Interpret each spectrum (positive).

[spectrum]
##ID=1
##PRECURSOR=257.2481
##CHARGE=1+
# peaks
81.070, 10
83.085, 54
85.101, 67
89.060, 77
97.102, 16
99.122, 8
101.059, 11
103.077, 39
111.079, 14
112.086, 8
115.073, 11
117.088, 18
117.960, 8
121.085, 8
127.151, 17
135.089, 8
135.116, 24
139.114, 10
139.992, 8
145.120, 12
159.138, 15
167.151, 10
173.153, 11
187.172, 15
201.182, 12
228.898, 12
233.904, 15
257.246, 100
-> Composition C16H33O2+; not identified further. Confidence 1.00. Retention 430 s.
Fragment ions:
  81.070 C6H9+
  83.085 C6H11+
  85.101 C6H13+
  101.059 C5H9O2+
  111.079 C7H11O+
  135.116 C10H15+
  159.138 C9H19O2+ (C7H14 lost)
  173.153 C10H21O2+ (C6H12 lost)
  257.246 C16H33O2+ precursor
Structure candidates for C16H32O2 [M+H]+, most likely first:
  Methyl pentadecanoate, CCCCCCCCCCCCCCC(=O)OC: 0.14
  Palmitic acid, CCCCCCCCCCCCCCCC(=O)O: 0.04
  Ethyl myristate, CCCCCCCCCCCCCC(=O)OCC: 0.04
  something else: 0.78

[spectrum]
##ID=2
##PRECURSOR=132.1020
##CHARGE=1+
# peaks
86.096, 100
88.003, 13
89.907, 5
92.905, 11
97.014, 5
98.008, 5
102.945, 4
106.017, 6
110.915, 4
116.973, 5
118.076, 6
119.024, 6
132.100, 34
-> C6H14NO2+; most likely C6H13NO2 as [M+H]+. No structure assigned. Confidence 0.95. Retention 424 s.
Fragment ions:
  86.096 C5H12N+ (CH2O2 lost)
Structure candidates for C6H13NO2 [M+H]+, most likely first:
  Leucine, CC(C)CC(N)C(=O)O: 0.13
  Isoleucine, CCC(C)C(N)C(=O)O: 0.06
  Norleucine, CCCCC(N)C(=O)O: 0.04
  something else: 0.77

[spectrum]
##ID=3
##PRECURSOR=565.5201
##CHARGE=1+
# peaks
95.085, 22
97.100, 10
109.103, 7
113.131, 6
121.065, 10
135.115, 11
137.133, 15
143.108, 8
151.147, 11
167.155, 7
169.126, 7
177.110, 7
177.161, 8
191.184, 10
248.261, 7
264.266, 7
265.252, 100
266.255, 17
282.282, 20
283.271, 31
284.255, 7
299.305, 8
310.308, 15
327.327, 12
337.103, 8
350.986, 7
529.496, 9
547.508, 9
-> Composition C36H69O4+; not identified further. Confidence 0.99. Retention 515 s.
Fragment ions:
  95.085 C7H11+
  121.065 C8H9O+
  137.133 C10H17+
  151.147 C11H19+
  265.252 C18H33O+
  529.496 C36H65O2+ (2 H2O lost)
  547.508 C36H67O3+ (H2O lost)

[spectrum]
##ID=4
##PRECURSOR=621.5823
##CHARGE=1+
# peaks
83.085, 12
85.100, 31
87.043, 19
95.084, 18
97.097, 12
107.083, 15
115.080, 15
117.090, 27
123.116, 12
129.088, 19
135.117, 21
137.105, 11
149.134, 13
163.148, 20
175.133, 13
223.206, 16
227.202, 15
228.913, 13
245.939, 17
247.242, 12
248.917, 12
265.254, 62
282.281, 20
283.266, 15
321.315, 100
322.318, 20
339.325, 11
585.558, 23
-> Composition C40H77O4+; not identified further. Confidence 0.97. Retention 592 s.
Fragment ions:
  83.085 C6H11+
  85.100 C6H13+
  87.043 C4H7O2+
  117.090 C6H13O2+
  123.116 C9H15+
  135.117 C10H15+
  163.148 C12H19+
  175.133 C9H19O3+
  223.206 C15H27O+
  247.242 C18H31+
  321.315 C22H41O+
  339.325 C22H43O2+
  585.558 C40H73O2+ (2 H2O lost)

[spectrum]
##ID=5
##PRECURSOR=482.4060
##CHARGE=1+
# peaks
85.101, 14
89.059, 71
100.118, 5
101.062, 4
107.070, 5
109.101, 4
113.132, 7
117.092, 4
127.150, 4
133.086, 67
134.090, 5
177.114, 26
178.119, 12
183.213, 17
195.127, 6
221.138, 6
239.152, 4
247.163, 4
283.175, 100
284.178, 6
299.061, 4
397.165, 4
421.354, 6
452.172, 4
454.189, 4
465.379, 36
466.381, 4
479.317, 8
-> Composition C25H56NO7+; not identified further. Confidence 1.00. Retention 376 s.
Fragment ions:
  85.101 C6H13+
  107.070 C4H11O3+
  109.101 C8H13+
  113.132 C8H17+
  283.175 C12H27O7+

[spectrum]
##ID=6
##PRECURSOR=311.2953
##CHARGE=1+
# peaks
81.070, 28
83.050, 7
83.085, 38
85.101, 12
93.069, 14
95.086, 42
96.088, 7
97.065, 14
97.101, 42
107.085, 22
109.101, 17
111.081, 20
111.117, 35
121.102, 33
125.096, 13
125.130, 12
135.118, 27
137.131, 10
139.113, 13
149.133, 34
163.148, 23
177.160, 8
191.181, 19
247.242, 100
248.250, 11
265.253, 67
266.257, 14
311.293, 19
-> C20H39O2+; most likely C20H38O2 as [M+H]+. No structure assigned. Confidence 0.97. Retention 432 s.
Fragment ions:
  81.070 C6H9+
  83.085 C6H11+
  85.101 C6H13+
  95.086 C7H11+
  97.065 C6H9O+
  97.101 C7H13+
  107.085 C8H11+
  109.101 C8H13+
  111.081 C7H11O+
  111.117 C8H15+
  121.102 C9H13+
  125.096 C8H13O+
  149.133 C11H17+
  163.148 C12H19+
  247.242 C18H31+ (C2H8O2 lost)
  265.253 C18H33O+ (C2H6O lost)
  311.293 C20H39O2+ precursor

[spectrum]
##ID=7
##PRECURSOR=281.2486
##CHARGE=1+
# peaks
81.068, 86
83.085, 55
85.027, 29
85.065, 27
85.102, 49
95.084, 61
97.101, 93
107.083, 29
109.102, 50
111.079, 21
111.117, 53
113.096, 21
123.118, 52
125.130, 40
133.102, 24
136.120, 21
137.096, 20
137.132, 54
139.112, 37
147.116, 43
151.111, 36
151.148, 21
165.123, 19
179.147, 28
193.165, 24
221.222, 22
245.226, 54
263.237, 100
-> Composition C18H33O2+; not identified further. Confidence 0.98. Retention 409 s.
Fragment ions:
  83.085 C6H11+
  85.065 C5H9O+
  85.102 C6H13+
  97.101 C7H13+
  109.102 C8H13+
  111.079 C7H11O+
  111.117 C8H15+
  113.096 C7H13O+
  137.096 C9H13O+
  137.132 C10H17+
  139.112 C9H15O+
  147.116 C11H15+
  151.111 C10H15O+
  151.148 C11H19+
  245.226 C18H29+ (2 H2O lost)
  263.237 C18H31O+ (H2O lost)

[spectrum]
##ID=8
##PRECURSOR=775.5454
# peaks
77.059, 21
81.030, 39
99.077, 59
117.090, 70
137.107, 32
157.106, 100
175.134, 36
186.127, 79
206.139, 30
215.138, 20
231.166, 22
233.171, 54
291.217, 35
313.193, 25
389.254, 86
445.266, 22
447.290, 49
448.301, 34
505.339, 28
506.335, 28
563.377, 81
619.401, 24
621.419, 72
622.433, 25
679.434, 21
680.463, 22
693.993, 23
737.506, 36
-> Unassigned. Retention 505 s.

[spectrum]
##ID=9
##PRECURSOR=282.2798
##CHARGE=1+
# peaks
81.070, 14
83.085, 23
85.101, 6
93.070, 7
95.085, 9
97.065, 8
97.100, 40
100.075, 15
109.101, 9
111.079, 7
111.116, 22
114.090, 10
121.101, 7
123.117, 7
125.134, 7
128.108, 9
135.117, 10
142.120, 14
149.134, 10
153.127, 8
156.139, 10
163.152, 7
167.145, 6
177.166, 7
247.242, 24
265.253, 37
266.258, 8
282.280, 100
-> C18H36NO+; most likely C18H35NO as [M+H]+. No structure assigned. Confidence 1.00. Retention 402 s.
Fragment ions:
  81.070 C6H9+
  83.085 C6H11+
  85.101 C6H13+
  93.070 C7H9+
  95.085 C7H11+
  97.065 C6H9O+
  97.100 C7H13+
  100.075 C5H10NO+
  109.101 C8H13+
  111.079 C7H11O+
  111.116 C8H15+
  114.090 C6H12NO+
  121.101 C9H13+
  123.117 C9H15+
  135.117 C10H15+
  153.127 C10H17O+
  156.139 C9H18NO+
  247.242 C18H31+ (H2O + NH3 lost)
  282.280 C18H36NO+ precursor

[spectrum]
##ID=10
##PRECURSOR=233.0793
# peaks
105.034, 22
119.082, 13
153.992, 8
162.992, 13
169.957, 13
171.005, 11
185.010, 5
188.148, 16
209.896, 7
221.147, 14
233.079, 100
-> Unknown. Retention 382 s.

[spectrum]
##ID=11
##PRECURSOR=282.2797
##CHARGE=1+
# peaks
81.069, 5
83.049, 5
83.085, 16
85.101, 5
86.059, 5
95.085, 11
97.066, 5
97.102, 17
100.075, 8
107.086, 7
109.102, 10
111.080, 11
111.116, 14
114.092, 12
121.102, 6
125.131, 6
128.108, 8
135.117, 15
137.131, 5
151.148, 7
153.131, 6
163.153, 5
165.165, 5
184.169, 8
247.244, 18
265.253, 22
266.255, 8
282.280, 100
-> C18H36NO+; most likely C18H35NO as [M+H]+. No structure assigned. Confidence 0.94. Retention 401 s.
Fragment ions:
  81.069 C6H9+
  83.049 C5H7O+
  83.085 C6H11+
  85.101 C6H13+
  95.085 C7H11+
  97.066 C6H9O+
  97.102 C7H13+
  100.075 C5H10NO+
  109.102 C8H13+
  111.080 C7H11O+
  111.116 C8H15+
  114.092 C6H12NO+
  121.102 C9H13+
  125.131 C9H17+
  128.108 C7H14NO+
  135.117 C10H15+
  151.148 C11H19+
  184.169 C11H22NO+ (C7H14 lost)
  265.253 C18H33O+ (NH3 lost)
  282.280 C18H36NO+ precursor

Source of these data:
Organism: Homo sapiens
Acquired on: maXis
Extract: 90% EtOH
Treatment: antibiotic use within <1 month
Material: stool
Clinical group: vaginal birth
Dataset: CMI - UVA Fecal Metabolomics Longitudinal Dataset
